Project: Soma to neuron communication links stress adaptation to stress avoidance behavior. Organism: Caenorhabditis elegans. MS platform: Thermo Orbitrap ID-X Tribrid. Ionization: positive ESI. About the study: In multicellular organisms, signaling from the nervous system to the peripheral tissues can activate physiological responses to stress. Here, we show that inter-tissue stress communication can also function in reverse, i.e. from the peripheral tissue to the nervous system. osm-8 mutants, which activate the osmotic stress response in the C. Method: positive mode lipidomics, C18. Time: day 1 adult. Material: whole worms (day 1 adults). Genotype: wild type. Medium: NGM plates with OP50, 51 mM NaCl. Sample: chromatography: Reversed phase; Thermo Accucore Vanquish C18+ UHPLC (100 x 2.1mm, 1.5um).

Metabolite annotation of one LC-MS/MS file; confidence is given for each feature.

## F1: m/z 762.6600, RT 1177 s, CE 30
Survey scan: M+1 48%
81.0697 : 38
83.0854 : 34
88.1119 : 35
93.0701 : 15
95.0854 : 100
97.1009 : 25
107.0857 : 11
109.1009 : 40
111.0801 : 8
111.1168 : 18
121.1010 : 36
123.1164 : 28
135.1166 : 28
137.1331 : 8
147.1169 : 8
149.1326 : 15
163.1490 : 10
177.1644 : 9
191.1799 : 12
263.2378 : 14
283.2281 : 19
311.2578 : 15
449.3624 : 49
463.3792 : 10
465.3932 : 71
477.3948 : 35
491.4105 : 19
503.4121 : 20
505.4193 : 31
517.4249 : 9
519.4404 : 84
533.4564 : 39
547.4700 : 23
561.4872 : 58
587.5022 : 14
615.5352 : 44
The ion is C47H88NO6+. Class: Glycerolipids.
Peak assignments: 615.5352 C40H71O4+ (C7H17NO2 lost) | 587.5022 C38H67O4+ (C9H21NO2 lost) | 561.4872 C36H65O4+ | 547.4700 C35H63O4+ | 533.4564 C34H61O4+ | 519.4404 C33H59O4+ | 517.4249 C33H57O4+ | 465.3932 C29H53O4+ | 449.3624 C28H49O4+ | 311.2578 C19H35O3+ | 283.2281 C20H29N+• | 191.1799 C14H23+ | 177.1644 C13H21+ | 149.1326 C11H17+ | 147.1169 C11H15+ | 137.1331 C10H17+ | 135.1166 C10H15+ | 123.1164 C9H15+ | 121.1010 C9H13+ | 111.1168 C8H15+ | 111.0801 C7H11O+ | 109.1009 C8H13+ | 107.0857 C8H11+ | 97.1009 C7H13+ | 95.0854 C7H11+ | 93.0701 C7H9+ | 83.0854 C6H11+ | 81.0697 C6H9+

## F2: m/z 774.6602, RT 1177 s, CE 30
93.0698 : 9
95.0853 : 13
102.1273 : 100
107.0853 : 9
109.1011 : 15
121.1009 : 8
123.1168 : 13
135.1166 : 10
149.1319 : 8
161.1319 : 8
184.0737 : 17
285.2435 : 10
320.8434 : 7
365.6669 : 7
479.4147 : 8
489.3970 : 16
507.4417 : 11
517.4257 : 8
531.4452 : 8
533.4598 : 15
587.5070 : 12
The ion is C48H88NO6+.
Peak assignments: 161.1319 C12H17+ | 149.1319 C11H17+ | 135.1166 C10H15+ | 123.1168 C9H15+ | 121.1009 C9H13+ | 109.1011 C8H13+ | 107.0853 C8H11+ | 95.0853 C7H11+ | 93.0698 C7H9+

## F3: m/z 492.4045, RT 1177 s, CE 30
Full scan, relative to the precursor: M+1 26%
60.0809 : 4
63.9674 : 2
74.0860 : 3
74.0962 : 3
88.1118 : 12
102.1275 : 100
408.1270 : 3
Tentative composition C30H54NO4+.
Peak assignments: 102.1275 C6H16N+ | 88.1118 C5H14N+

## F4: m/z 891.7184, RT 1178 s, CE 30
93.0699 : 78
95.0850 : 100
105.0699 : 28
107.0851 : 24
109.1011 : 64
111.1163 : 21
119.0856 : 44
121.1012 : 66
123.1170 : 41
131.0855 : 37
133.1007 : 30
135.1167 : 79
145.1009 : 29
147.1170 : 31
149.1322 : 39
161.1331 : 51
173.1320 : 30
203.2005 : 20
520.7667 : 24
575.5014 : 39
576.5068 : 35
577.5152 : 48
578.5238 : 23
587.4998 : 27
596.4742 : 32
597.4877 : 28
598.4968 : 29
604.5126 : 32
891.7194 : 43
The ion is C56H95N2O6+. Another ion of the same compound would help confirm this.
Peak assignments: 891.7194 C56H95N2O6+ precursor | 598.4968 C42H64NO+ | 597.4877 C39H65O4+ | 596.4742 C34H64N2O6+• | 587.4998 C33H67N2O6+ | 577.5152 C32H69N2O6+ | 575.5014 C37H67O4+ | 203.2005 C12H27O2+ | 173.1320 C13H17+ | 161.1331 C12H17+ | 149.1322 C11H17+ | 147.1170 C11H15+ | 145.1009 C11H13+ | 135.1167 C10H15+ | 133.1007 C10H13+ | 131.0855 C10H11+ | 123.1170 C9H15+ | 121.1012 C9H13+ | 119.0856 C9H11+ | 111.1163 C8H15+ | 109.1011 C8H13+ | 107.0851 C8H11+ | 105.0699 C8H9+ | 95.0850 C7H11+ | 93.0699 C7H9+

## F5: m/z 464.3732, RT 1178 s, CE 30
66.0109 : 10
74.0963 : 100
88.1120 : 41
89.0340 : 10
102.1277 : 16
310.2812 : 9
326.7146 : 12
The ion is C28H50NO4+.
Peak assignments: 102.1277 C6H16N+ | 88.1120 C5H14N+ | 74.0963 C4H12N+

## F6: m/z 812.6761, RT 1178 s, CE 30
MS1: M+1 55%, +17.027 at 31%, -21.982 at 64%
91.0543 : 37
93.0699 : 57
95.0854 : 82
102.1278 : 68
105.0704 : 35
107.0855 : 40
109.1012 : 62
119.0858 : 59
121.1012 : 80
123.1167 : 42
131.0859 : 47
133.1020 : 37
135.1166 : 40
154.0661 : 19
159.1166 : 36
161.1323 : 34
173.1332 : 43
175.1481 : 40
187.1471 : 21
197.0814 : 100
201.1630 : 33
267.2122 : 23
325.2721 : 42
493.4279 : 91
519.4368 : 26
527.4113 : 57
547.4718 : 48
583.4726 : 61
The ion is C51H90NO6+.
Peak assignments: 583.4726 C38H63O4+ | 547.4718 C35H63O4+ | 493.4279 C34H55NO+• | 325.2721 C20H37O3+ | 201.1630 C15H21+ | 197.0814 C10H13O4+ | 187.1471 C14H19+ | 175.1481 C13H19+ | 161.1323 C12H17+ | 159.1166 C12H15+ | 135.1166 C10H15+ | 131.0859 C10H11+ | 123.1167 C9H15+ | 121.1012 C9H13+ | 119.0858 C9H11+ | 109.1012 C8H13+ | 107.0855 C8H11+ | 105.0704 C8H9+ | 95.0854 C7H11+ | 93.0699 C7H9+ | 91.0543 C7H7+

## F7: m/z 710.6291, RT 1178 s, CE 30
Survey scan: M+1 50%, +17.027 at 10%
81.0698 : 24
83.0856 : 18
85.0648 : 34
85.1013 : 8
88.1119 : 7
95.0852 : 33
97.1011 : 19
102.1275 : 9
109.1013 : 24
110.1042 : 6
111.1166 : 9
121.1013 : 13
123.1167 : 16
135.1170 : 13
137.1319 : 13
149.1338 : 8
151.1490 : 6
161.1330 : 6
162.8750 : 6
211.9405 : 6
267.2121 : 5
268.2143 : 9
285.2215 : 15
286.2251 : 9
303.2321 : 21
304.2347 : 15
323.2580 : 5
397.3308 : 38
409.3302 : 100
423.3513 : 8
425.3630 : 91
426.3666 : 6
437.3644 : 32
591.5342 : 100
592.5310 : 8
Tentative composition C43H84NO6+.
Peak assignments: 591.5342 C38H71O4+ (C5H13NO2 lost) | 409.3302 C25H45O4+ | 397.3308 C24H45O4+ | 323.2580 C20H35O3+ | 303.2321 C20H31O2+ | 285.2215 C20H29O+ | 161.1330 C12H17+ | 137.1319 C10H17+ | 135.1170 C10H15+ | 123.1167 C9H15+ | 121.1013 C9H13+ | 111.1166 C8H15+ | 109.1013 C8H13+ | 97.1011 C7H13+ | 95.0852 C7H11+ | 85.1013 C6H13+ | 85.0648 C5H9O+ | 83.0856 C6H11+ | 81.0698 C6H9+

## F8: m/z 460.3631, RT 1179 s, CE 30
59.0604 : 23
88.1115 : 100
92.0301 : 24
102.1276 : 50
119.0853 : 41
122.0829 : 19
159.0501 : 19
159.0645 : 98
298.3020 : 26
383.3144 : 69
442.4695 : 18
The ion is C25H50NO6+.
Peak assignments: 383.3144 C23H43O4+ (C2H7NO2 lost) | 159.0645 C7H11O4+ | 119.0853 C9H11+
